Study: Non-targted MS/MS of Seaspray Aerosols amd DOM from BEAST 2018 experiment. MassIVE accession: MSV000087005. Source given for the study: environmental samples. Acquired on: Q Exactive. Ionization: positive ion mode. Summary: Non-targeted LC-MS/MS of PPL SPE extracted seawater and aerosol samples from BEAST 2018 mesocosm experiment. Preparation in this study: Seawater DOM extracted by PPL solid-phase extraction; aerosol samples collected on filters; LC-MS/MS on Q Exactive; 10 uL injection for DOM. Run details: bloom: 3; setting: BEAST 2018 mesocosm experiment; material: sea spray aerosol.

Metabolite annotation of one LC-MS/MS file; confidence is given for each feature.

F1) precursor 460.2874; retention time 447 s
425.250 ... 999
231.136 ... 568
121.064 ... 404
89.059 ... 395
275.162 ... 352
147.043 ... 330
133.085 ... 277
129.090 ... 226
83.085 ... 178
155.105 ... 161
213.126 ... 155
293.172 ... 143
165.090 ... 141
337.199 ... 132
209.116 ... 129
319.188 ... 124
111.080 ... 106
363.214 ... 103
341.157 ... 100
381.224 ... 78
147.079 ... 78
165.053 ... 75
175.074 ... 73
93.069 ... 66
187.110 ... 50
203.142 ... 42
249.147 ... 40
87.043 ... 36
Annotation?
Likely formula C23H38O8 ([M+NH4]+, ion C23H42NO8+). Confidence 0.97.
Assigned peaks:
- 425.250: C23H37O7+ loss of H2O + NH3
- 381.224: C21H33O6+ loss of C2H9NO2
- 363.214: C21H31O5+ loss of C2H11NO3
- 249.147: C15H21O3+
- 231.136: C15H19O2+
- 213.126: C15H17O+
- 209.116: C12H17O3+
- 203.142: C14H19O+
- 187.110: C13H15O+
- 175.074: C11H11O2+
- 165.090: C10H13O2+
- 165.053: C9H9O3+
- 155.105: C9H15O2+
- 147.079: C10H11O+
- 147.043: C9H7O2+
- 133.085: C6H13O3+
- 129.090: C7H13O2+
- 121.064: C8H9O+
- 111.080: C7H11O+
- 93.069: C7H9+
- 89.059: C4H9O2+
- 83.085: C6H11+

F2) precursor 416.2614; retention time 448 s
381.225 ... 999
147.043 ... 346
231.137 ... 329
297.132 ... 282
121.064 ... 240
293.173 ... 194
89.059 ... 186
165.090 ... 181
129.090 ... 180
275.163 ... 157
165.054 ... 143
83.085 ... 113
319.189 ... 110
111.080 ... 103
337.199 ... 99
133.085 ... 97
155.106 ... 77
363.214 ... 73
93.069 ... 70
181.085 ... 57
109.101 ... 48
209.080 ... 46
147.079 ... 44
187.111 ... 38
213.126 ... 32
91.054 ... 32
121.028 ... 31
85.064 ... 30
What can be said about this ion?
Likely formula C21H34O7 ([M+NH4]+, ion C21H38NO7+). Confidence 0.97.
Assigned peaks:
- 381.225: C21H33O6+ loss of H2O + NH3
- 363.214: C21H31O5+ loss of 2 H2O + NH3
- 337.199: C19H29O5+ loss of C2H9NO2
- 319.189: C19H27O4+ loss of C2H11NO3
- 209.080: C11H13O4+
- 181.085: C10H13O3+
- 165.090: C10H13O2+
- 165.054: C9H9O3+
- 155.106: C9H15O2+
- 147.079: C10H11O+
- 147.043: C9H7O2+
- 133.085: C6H13O3+
- 129.090: C7H13O2+
- 121.064: C8H9O+
- 111.080: C7H11O+
- 109.101: C8H13+
- 93.069: C7H9+
- 89.059: C4H9O2+
- 83.085: C6H11+

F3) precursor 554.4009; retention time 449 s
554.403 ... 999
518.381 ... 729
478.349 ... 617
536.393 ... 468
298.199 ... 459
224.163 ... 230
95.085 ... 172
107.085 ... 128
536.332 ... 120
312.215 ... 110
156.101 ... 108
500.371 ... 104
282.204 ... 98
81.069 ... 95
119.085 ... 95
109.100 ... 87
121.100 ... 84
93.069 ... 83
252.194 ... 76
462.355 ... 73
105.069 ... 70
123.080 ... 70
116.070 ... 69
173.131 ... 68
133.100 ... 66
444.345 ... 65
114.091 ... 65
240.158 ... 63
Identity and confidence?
Composition C31H56NO7+; not identified further. Confidence 0.95.
Assigned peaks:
- 554.403: precursor
- 536.393: C31H54NO6+ loss of H2O
- 518.381: C31H52NO5+ loss of 2 H2O
- 500.371: C31H50NO4+ loss of 3 H2O
- 478.349: C28H48NO5+ loss of C3H8O2
- 462.355: C28H48NO4+ loss of C3H8O3
- 444.345: C28H46NO3+
- 312.215: C17H30NO4+
- 298.199: C16H28NO4+
- 282.204: C16H28NO3+
- 252.194: C15H26NO2+
- 240.158: C13H22NO3+
- 224.163: C13H22NO2+
- 173.131: C13H17+
- 156.101: C8H14NO2+
- 133.100: C10H13+
- 123.080: C8H11O+
- 121.100: C9H13+
- 119.085: C9H11+
- 116.070: C5H10NO2+
- 114.091: C6H12NO+
- 109.100: C8H13+
- 107.085: C8H11+
- 105.069: C8H9+
- 95.085: C7H11+
- 93.069: C7H9+
- 81.069: C6H9+

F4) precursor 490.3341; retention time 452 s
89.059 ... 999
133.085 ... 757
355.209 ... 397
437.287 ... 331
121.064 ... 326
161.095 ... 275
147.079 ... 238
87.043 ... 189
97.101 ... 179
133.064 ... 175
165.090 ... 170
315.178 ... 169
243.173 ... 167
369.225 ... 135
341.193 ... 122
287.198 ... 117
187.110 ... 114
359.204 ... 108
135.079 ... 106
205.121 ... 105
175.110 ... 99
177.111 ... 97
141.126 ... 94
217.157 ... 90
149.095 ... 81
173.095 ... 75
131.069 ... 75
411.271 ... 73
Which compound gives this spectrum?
Likely formula C25H44O8 ([M+NH4]+, ion C25H48NO8+). Confidence 0.98.
Assigned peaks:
- 437.287: C25H41O6+ loss of 2 H2O + NH3
- 411.271: C23H39O6+ loss of C2H9NO2
- 359.204: C18H31O7+
- 315.178: C16H27O6+
- 243.173: C17H23O+
- 217.157: C15H21O+
- 205.121: C13H17O2+
- 187.110: C13H15O+
- 177.111: C8H17O4+
- 175.110: C12H15O+
- 173.095: C12H13O+
- 165.090: C10H13O2+
- 161.095: C11H13O+
- 149.095: C10H13O+
- 147.079: C10H11O+
- 141.126: C9H17O+
- 135.079: C9H11O+
- 133.085: C6H13O3+
- 133.064: C9H9O+
- 131.069: C6H11O3+
- 121.064: C8H9O+
- 97.101: C7H13+
- 89.059: C4H9O2+
- 87.043: C4H7O2+

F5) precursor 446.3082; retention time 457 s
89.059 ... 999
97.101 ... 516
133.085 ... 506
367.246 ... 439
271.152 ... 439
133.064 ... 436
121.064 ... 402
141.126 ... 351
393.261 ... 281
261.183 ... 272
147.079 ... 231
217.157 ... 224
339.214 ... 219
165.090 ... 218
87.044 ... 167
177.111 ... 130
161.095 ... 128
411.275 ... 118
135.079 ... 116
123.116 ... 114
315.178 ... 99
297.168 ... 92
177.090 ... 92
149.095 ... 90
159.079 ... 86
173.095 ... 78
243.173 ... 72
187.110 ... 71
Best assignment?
Likely formula C23H40O7 ([M+NH4]+, ion C23H44NO7+). Confidence 1.00.
Assigned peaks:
- 393.261: C23H37O5+ loss of 2 H2O + NH3
- 367.246: C21H35O5+ loss of C2H9NO2
- 315.178: C16H27O6+
- 271.152: C14H23O5+
- 243.173: C17H23O+
- 217.157: C15H21O+
- 187.110: C13H15O+
- 177.111: C8H17O4+
- 177.090: C11H13O2+
- 173.095: C12H13O+
- 165.090: C10H13O2+
- 161.095: C11H13O+
- 159.079: C11H11O+
- 149.095: C10H13O+
- 147.079: C10H11O+
- 141.126: C9H17O+
- 135.079: C9H11O+
- 133.085: C6H13O3+
- 133.064: C9H9O+
- 123.116: C9H15+
- 121.064: C8H9O+
- 97.101: C7H13+
- 89.059: C4H9O2+
- 87.044: C4H7O2+
